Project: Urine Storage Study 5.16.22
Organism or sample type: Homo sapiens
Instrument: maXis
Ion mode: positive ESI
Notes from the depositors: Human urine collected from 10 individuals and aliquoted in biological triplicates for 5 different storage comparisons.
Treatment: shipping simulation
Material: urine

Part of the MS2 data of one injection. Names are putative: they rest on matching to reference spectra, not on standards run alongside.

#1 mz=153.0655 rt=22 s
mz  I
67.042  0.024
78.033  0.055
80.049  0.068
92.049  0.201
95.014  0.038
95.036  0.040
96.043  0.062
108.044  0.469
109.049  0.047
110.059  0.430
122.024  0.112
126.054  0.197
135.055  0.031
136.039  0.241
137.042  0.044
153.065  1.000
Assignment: Level 3: C7H8N2O2 | [M+H]+ | N1-Methyl-2-pyridone-5-carboxamide or isomer | Cn1cc(C(=N)O)ccc1=O. (Pyridines and derivatives).
Peaks:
78.033 C5H4N+ (C2H5NO2 lost)
80.049 C5H6N+ (C2H3NO2 lost)
92.049 C6H6N+ (CH3NO2 lost)
108.044 C6H6NO+ (CH3NO lost)
110.059 C6H8NO+ (HNCO lost)
122.024 C6H4NO2+ (CH5N lost)
135.055 C7H7N2O+ (H2O lost)
136.039 C7H6NO2+ (NH3 lost)
153.065 C7H9N2O2+ (precursor)

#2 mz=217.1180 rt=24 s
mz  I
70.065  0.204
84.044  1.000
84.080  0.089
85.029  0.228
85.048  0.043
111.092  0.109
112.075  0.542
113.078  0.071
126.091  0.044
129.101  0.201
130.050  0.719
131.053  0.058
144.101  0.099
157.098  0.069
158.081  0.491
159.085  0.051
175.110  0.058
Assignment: C9H17N2O4+; most likely C9H16N2O4 as [M+H]+. No structure assigned. Likely class: Carboxylic acids and derivatives. Confidence 0.99.
Candidates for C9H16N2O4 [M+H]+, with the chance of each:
N-acetyltheanine, CCNC(=O)CCC(NC(C)=O)C(=O)O, p=0.21
not listed, p=0.79
Peaks:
70.065 C4H8N+
84.044 C4H6NO+
84.080 C5H10N+
85.029 C4H5O2+
111.092 C6H11N2+
112.075 C6H10NO+
126.091 C7H12NO+ (C2H5NO3 lost)
129.101 C6H13N2O+ (C3H4O3 lost)
130.050 C5H8NO3+ (C4H9NO lost)
144.101 C7H14NO2+ (C2H3NO2 lost)
158.081 C7H12NO3+ (C2H5NO lost)

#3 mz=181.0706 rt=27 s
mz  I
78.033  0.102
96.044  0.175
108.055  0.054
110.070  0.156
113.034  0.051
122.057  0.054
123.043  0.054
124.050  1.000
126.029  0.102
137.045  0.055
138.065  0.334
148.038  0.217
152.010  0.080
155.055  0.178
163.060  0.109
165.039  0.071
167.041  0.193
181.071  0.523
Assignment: C7H9N4O2+; most likely C7H8N4O2 as [M+H]+. No structure assigned. Confidence 0.91.
Peaks:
78.033 C5H4N+
96.044 C5H6NO+ (C2H3N3O lost)
108.055 C5H6N3+ (C2H3NO2 lost)
110.070 C5H8N3+ (C2HNO2 lost)
113.034 C4H5N2O2+ (C3H4N2 lost)
124.050 C5H6N3O+ (C2H3NO lost)
126.029 C4H4N3O2+ (C3H5N lost)
137.045 C5H5N4O+ (C2H4O lost)
148.038 C6H4N4O+•
155.055 C5H7N4O2+ (C2H2 lost)
165.039 C6H5N4O2+ (CH4 lost)
181.071 C7H9N4O2+ (precursor)

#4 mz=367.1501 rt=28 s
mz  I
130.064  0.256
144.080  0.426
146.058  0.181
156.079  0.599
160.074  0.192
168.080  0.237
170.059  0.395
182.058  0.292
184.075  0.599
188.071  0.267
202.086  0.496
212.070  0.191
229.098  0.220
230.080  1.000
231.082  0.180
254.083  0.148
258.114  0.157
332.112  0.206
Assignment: C17H22N2O7, [M+H]+: 1-beta-D-Glucopyranosyl-L-tryptophan or an isomer (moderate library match). NC(Cc1cn(C2OC(CO)C(O)C(O)C2O)c2ccccc12)C(=O)O. Compound class: Nucleosides, nucleotides, and analogues / Nucleoside and nucleotide analogues.
Peaks:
130.064 C9H8N+
144.080 C10H10N+
156.079 C11H10N+
160.074 C10H10NO+
168.080 C12H10N+
170.059 C11H8NO+
182.058 C12H8NO+
184.075 C12H10NO+
188.071 C11H10NO2+
202.086 C12H12NO2+
230.080 C13H12NO3+
332.112 C17H18NO6+ (H2O + NH3 lost)

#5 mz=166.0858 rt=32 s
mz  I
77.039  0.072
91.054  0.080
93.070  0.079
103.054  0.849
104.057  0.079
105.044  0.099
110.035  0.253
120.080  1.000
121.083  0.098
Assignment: Putatively Phenylalanine (C9H11NO2, [M+H]+): NC(Cc1ccccc1)C(=O)O. Class: Carboxylic acids and derivatives.
Peaks:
91.054 C7H7+ benzyl/tropylium
93.070 C7H9+ from *Cc1ccccc1
103.054 C8H7+ (CH5NO2 lost)
120.080 C8H10N+ phenylalanine immonium
